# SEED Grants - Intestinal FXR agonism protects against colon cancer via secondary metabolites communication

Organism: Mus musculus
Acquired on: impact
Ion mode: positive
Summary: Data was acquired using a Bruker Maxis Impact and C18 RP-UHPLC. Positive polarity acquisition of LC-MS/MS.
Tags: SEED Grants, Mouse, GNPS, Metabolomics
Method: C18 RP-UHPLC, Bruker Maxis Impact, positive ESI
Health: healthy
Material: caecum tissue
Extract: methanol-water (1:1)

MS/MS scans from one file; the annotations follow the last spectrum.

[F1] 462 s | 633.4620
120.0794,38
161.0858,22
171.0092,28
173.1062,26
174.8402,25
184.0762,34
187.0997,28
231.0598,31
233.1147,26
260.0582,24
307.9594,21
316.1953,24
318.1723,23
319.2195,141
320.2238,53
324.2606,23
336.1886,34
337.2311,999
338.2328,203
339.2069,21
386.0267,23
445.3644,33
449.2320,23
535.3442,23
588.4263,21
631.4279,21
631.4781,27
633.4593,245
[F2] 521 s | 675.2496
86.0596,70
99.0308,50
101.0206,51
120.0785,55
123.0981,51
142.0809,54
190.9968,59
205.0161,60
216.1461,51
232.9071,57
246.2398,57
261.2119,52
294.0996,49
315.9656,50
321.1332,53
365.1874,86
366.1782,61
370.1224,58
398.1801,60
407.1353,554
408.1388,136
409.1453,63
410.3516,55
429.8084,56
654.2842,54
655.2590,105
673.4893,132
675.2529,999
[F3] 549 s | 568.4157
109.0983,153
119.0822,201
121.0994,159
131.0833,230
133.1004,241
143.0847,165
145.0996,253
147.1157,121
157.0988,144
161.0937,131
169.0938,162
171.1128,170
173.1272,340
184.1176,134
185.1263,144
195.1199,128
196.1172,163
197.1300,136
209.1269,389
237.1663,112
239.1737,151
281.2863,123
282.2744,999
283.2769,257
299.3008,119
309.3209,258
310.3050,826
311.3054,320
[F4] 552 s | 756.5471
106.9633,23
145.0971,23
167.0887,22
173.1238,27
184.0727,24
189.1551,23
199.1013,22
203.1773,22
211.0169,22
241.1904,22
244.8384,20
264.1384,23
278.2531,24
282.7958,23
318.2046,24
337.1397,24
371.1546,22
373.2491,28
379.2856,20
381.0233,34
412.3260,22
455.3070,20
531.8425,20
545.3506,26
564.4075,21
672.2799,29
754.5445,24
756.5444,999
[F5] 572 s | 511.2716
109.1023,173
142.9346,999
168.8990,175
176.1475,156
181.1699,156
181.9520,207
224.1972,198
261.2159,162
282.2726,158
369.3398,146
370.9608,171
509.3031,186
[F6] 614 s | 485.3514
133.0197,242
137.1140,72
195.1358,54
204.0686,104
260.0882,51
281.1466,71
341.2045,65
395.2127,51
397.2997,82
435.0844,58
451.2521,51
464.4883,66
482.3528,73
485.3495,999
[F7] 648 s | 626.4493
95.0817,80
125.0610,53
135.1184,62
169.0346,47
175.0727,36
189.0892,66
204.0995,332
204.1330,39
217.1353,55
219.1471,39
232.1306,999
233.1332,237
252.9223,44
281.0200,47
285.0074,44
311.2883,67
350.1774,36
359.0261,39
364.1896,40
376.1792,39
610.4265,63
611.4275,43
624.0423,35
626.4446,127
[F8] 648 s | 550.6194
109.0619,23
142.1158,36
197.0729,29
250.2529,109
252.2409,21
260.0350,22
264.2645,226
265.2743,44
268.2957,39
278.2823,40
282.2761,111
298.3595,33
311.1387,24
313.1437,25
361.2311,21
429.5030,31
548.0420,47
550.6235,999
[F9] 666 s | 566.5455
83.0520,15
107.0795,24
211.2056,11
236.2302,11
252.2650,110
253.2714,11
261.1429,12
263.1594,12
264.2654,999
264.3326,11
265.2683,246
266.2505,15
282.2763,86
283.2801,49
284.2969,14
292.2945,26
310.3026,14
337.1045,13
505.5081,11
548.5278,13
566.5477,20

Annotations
F1 (633.4620): Ion formula C36H66NaO7+; adduct and structure open.
Fragment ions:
337.2311: C18H34NaO4+
F2 (675.2496): Unassigned.
F3 (568.4157): Not annotated.
F4 (756.5471): Level 3: PC 34:3 | C42H78NO8P | [M+H]+.
Fragment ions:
184.0727: C5H15NO4P+
203.1773: C15H23+
318.2046: C19H28NO3+
379.2856: C23H39O4+
564.4075: C29H59NO7P+
756.5444: C42H79NO8P+ precursor
F5 (511.2716): Unknown.
F6 (485.3514): No annotation.
F7 (626.4493): Unassigned.
F8 (550.6194): Not annotated.
F9 (566.5455): Lipid: Cer 18:1;O2/18:0 (C36H71NO3, [M+H]+).
Fragment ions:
264.2654: C18H34N+
282.2763: C18H36NO+
566.5477: C36H72NO3+ precursor
